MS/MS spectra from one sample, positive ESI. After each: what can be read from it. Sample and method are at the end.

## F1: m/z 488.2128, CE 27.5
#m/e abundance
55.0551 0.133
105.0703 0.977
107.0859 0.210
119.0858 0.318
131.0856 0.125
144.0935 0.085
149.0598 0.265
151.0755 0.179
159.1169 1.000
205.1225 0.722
Assigned ions: 159.1169 C12H15+, 105.0703 C8H9+. C22H34NO11+; most likely C22H30O11 as [M+NH4]+. No structure assigned. Confidence 0.98.

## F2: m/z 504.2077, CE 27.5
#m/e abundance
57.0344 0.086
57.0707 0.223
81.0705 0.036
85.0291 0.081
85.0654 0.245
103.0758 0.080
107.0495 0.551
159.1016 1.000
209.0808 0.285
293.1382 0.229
Assigned ions: 159.1016 C8H15O3+, 107.0495 C7H7O+. C22H34NO12+; most likely C22H30O12 as [M+NH4]+. No structure assigned. Confidence 0.99.

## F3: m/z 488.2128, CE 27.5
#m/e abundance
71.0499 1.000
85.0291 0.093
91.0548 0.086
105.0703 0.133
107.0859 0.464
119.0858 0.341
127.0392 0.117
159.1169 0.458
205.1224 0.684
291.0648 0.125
Peaks explained: 205.1224 C13H17O2+, 159.1169 C12H15+, 119.0858 C9H11+, 107.0859 C8H11+, 105.0703 C8H9+, 71.0499 C4H7O+. C22H34NO11+; most likely C22H30O11 as [M+NH4]+. No structure assigned. Confidence 0.98.

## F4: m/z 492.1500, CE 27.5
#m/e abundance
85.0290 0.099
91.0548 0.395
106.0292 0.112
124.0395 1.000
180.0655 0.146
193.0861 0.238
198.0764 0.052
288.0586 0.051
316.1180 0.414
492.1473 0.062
Main product ions: 316.1180 C17H18NO5+, 124.0395 C6H6NO2+, 91.0548 C7H7+. The ion is C23H26NO11+. Class: Organooxygen compounds. Confidence 0.92.

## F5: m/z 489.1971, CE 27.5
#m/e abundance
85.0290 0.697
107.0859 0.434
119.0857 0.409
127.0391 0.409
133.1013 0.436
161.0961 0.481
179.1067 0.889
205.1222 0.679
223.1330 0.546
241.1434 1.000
Peaks explained: 241.1434 C13H21O4+, 205.1222 C13H17O2+, 179.1067 C11H15O2+, 85.0290 C4H5O2+. Formula C22H32O12 ([M+H]+), rings plus double bonds: 7. No structure assigned.

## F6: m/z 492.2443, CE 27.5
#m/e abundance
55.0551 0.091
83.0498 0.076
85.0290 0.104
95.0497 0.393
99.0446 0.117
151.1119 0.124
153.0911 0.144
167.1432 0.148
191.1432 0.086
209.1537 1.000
Peaks explained: 209.1537 C13H21O2+, 95.0497 C6H7O+. C22H38NO11+; most likely C22H34O11 as [M+NH4]+. No structure assigned. Confidence 0.99.

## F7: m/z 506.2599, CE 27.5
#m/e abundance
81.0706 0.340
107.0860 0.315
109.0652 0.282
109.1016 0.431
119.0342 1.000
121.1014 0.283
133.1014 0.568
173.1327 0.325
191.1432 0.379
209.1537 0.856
Fragment formulas: 209.1537 C13H21O2+, 133.1014 C10H13+, 119.0342 C4H7O4+. C23H40NO11+; most likely C23H36O11 as [M+NH4]+. No structure assigned. Confidence 1.00.

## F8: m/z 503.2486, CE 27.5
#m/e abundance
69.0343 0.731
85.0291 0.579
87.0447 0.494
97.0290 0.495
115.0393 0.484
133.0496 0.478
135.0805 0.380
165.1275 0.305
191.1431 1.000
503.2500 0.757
Main product ions: 191.1431 C13H19O+, 115.0393 C5H7O3+, 97.0290 C5H5O2+, 87.0447 C4H7O2+, 85.0291 C4H5O2+, 69.0343 C4H5O+. The ion is C24H39O11+. Confidence 0.99.

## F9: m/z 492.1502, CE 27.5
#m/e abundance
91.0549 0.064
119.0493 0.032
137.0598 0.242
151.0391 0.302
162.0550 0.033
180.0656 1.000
Main product ions: 180.0656 C9H10NO3+, 151.0391 C8H7O3+, 137.0598 C8H9O2+, 91.0549 C7H7+. The ion is C23H26NO11+. Confidence 0.99.

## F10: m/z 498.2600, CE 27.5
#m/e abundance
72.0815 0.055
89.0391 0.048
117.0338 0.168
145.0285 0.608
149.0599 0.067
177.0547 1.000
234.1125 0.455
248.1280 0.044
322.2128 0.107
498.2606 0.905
The precursor loses C10H8O3 (a feruloyl unit) to 322.2128. Diagnostic: 177.0547 feruloyl acylium. Formula C27H35N3O6, ion [M+H]+. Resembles Di-feruloyl-spermidine (COc1cc(C=CC(=O)NCCCCNCCCNC(=O)C=Cc2ccc(O)c(OC)c2)ccc1O) but not peak for peak; possibly an isomer. Class: Phenols. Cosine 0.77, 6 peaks.

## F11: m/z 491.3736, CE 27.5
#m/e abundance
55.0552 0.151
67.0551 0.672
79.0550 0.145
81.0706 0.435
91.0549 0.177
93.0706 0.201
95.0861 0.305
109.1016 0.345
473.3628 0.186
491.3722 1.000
Assigned ions: 109.1016 C8H13+, 95.0861 C7H11+, 81.0706 C6H9+, 67.0551 C5H7+. The ion is C30H51O5+. Confidence 0.98.

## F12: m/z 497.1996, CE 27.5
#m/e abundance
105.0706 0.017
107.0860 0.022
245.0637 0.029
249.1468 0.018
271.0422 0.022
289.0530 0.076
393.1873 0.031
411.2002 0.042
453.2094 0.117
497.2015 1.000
Main product ions: 453.2094 C21H34NaO9+, 411.2002 C19H32NaO8+, 289.0530 C9H14NaO9+, 271.0422 C9H12NaO8+, 245.0637 C8H14NaO7+, 107.0860 C8H11+. C22H34NaO11+; most likely C22H34O11 as [M+Na]+. No structure assigned. Confidence 0.98.

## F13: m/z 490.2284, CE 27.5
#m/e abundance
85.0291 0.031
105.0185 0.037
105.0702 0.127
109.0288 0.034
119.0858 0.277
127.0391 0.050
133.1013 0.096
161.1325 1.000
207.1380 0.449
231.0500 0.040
Fragments: 207.1380 C13H19O2+, 161.1325 C12H17+, 133.1013 C10H13+, 127.0391 C6H7O3+, 119.0858 C9H11+, 105.0702 C8H9+. C22H36NO11+; most likely C22H32O11 as [M+NH4]+. No structure assigned. Confidence 0.95.

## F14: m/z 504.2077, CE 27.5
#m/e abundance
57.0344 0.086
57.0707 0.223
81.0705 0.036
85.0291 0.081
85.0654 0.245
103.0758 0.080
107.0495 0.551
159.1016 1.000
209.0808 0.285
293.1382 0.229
Fragments: 159.1016 C8H15O3+, 107.0495 C7H7O+. C22H34NO12+; most likely C22H30O12 as [M+NH4]+. No structure assigned. Confidence 0.99.

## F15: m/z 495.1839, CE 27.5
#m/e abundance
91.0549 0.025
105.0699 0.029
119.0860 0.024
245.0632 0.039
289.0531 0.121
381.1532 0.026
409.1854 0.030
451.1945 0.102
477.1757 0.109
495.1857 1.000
Peaks explained: 477.1757 C22H30NaO10+, 451.1945 C21H32NaO9+, 289.0531 C9H14NaO9+, 245.0632 C8H14NaO7+. C22H32NaO11+; most likely C22H32O11 as [M+Na]+. No structure assigned. Confidence 0.97.

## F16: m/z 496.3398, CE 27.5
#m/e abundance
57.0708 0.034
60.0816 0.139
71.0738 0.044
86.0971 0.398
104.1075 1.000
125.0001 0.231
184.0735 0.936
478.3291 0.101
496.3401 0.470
Assigned ions: 184.0735 C5H15NO4P+, 125.0001 C2H6O4P+, 104.1075 C5H14NO+, 86.0971 C5H12N+. lysophosphatidylcholine; LPC 16:0; C24H50NO7P; [M+H]+.

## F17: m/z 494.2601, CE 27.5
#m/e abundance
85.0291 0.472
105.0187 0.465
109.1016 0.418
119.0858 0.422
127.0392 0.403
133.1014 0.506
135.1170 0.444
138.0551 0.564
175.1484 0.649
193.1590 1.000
The ion is C22H40NO11+. Confidence 0.97.

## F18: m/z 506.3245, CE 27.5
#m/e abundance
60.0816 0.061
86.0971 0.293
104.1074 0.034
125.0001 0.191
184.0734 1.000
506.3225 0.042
Fragments: 184.0734 C5H15NO4P+, 86.0971 C5H12N+. Lipid: LPC 17:2 (C25H48NO7P, [M+H]+).

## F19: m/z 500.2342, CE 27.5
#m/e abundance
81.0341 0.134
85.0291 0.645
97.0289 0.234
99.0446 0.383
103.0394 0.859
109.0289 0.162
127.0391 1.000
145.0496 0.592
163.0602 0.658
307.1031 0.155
Peaks explained: 163.0602 C6H11O5+, 145.0496 C6H9O4+, 127.0391 C6H7O3+, 103.0394 C4H7O3+, 99.0446 C5H7O2+, 85.0291 C4H5O2+. C20H38NO13+; most likely C20H34O13 as [M+NH4]+. No structure assigned. Confidence 1.00.

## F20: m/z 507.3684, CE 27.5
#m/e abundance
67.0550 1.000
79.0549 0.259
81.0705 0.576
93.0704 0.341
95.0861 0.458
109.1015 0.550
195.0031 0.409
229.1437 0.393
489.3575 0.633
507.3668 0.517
Assigned ions: 489.3575 C30H49O5+, 67.0550 C5H7+. The ion is C30H51O6+. Confidence 0.99.

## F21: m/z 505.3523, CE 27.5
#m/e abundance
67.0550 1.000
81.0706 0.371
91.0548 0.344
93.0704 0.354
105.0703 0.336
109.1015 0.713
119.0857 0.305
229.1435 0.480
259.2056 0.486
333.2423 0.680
Main product ions: 333.2423 C21H33O3+, 259.2056 C18H27O+, 229.1435 C12H21O4+, 109.1015 C8H13+, 81.0706 C6H9+, 67.0550 C5H7+. The ion is C30H49O6+. Confidence 0.99.

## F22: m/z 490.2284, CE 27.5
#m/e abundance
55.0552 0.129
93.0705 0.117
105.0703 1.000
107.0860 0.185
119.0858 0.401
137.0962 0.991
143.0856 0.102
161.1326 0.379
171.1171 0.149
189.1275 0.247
Assigned ions: 137.0962 C9H13O+, 119.0858 C9H11+, 105.0703 C8H9+. C22H36NO11+; most likely C22H32O11 as [M+NH4]+. No structure assigned. Confidence 0.99.

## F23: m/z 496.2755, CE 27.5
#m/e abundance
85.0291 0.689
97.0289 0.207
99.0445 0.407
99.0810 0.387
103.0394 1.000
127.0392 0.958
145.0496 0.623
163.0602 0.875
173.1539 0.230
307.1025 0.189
Peaks explained: 127.0392 C6H7O3+, 103.0394 C4H7O3+. C22H42NO11+; most likely C22H38O11 as [M+NH4]+. No structure assigned. Confidence 0.96.

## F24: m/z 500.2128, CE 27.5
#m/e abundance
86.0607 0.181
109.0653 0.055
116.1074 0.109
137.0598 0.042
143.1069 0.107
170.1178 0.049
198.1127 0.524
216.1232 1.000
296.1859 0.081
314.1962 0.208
Fragments: 216.1232 C10H18NO4+, 198.1127 C10H16NO3+. Ion formula probably C23H34NO11+. Confidence 0.83.

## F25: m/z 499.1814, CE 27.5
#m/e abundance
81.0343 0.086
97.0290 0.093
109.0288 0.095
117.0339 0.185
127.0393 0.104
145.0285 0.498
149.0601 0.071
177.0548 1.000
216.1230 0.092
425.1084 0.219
Peaks explained: 425.1084 C19H21O11+, 177.0548 C10H9O3+, 145.0285 C9H5O2+, 127.0393 C6H7O3+, 117.0339 C8H5O+, 109.0288 C6H5O2+. C23H31O12+; most likely C23H30O12 as [M+H]+. No structure assigned. Class: Cinnamic acids and derivatives. Confidence 0.96.

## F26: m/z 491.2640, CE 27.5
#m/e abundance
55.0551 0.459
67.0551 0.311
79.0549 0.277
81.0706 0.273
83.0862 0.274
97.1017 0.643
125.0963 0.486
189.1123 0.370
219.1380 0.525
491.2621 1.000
Unassigned.

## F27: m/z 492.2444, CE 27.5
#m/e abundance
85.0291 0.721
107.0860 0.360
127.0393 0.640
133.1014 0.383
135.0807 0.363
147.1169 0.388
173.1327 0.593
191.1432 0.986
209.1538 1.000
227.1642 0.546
Fragment formulas: 227.1642 C13H23O3+, 209.1538 C13H21O2+, 191.1432 C13H19O+, 173.1327 C13H17+, 127.0393 C6H7O3+, 85.0291 C4H5O2+. C22H38NO11+; most likely C22H34O11 as [M+NH4]+. No structure assigned. Confidence 0.94.

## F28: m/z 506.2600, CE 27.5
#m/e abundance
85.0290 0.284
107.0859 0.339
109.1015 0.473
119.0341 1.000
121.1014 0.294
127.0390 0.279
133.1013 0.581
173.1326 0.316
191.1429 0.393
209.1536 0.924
Main product ions: 209.1536 C13H21O2+, 191.1429 C13H19O+, 133.1013 C10H13+, 119.0341 C4H7O4+, 109.1015 C8H13+, 107.0859 C8H11+. C23H40NO11+; most likely C23H36O11 as [M+NH4]+. No structure assigned. Confidence 1.00.

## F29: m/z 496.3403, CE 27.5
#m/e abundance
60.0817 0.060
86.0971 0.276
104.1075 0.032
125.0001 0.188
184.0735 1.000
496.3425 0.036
Peaks explained: 184.0735 C5H15NO4P+, 86.0971 C5H12N+. Fragments are those of a lysophosphatidylcholine. Mass fits LPC 16:0, C24H50NO7P, as [M+H]+.

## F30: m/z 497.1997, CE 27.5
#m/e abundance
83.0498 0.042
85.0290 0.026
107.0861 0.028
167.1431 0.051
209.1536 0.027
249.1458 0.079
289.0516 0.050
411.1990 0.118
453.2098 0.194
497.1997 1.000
C22H34NaO11+; most likely C22H34O11 as [M+Na]+. No structure assigned. Confidence 0.97.

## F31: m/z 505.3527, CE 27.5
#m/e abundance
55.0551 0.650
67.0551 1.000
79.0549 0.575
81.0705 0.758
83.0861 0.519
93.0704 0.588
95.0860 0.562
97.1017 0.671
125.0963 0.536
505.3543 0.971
Fragments: 97.1017 C7H13+, 93.0704 C7H9+, 81.0705 C6H9+, 79.0549 C6H7+, 67.0551 C5H7+, 55.0551 C4H7+. The ion is C30H49O6+. Confidence 0.99.

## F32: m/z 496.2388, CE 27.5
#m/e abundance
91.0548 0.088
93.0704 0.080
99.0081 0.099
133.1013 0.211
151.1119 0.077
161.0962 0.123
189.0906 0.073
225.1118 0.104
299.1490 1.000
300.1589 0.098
C21H38NO12+; most likely C21H34O12 as [M+NH4]+. No structure assigned. Confidence 0.99.

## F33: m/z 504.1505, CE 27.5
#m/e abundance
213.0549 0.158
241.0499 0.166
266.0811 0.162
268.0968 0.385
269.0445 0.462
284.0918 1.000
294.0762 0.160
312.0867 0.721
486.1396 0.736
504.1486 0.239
The ion is C24H26NO11+. Confidence 0.96.

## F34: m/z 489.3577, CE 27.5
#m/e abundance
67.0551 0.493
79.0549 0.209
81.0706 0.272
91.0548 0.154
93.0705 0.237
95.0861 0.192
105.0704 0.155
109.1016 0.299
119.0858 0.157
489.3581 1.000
Main product ions: 109.1016 C8H13+, 67.0551 C5H7+. The ion is C30H49O5+. Confidence 1.00.

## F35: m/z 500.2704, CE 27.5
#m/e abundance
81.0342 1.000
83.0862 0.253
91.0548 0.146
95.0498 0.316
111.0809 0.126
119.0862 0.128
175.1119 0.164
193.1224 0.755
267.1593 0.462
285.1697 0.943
Assigned ions: 267.1593 C15H23O4+, 193.1224 C12H17O2+, 95.0498 C6H7O+, 81.0342 C5H5O+. C21H42NO12+; most likely C21H38O12 as [M+NH4]+. No structure assigned. Confidence 0.92.

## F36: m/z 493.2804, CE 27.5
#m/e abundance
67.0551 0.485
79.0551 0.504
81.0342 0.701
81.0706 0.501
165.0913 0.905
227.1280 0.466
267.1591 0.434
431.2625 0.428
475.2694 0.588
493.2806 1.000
Ion formula probably C27H41O8+. Confidence 0.81.

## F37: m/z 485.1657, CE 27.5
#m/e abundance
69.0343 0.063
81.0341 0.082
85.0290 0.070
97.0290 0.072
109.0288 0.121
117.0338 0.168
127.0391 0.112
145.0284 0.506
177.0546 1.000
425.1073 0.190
Main product ions: 177.0546 C10H9O3+, 145.0284 C9H5O2+, 117.0338 C8H5O+. Ion C22H29O12+; neutral C22H28O12, RDBE 9; structure open.

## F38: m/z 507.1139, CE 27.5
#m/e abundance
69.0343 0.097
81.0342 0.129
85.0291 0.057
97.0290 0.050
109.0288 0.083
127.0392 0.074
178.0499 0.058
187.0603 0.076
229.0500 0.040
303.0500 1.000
Main product ions: 303.0500 C15H11O7+, 109.0288 C6H5O2+, 81.0342 C5H5O+, 69.0343 C4H5O+. Neutral formula C23H22O13 ([M+H]+); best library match Quercetin-3-O-glucosyl-6''-acetate, SMILES O=c1c(OC2OC(COC(C)=O)C(O)C(O)C2O)c(-c2ccc(O)c(O)c2)oc2cc(O)cc(O)c12. Regioisomers cannot be ruled out by MS2. Belongs to Phenylpropanoids and polyketides / Flavonoids.

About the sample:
Species named by the depositors: Musa balbisiana
Acquired on: Q Exactive
Project: Reference metabolome of Musa balbisiana, several tissues, redundant spectra removed
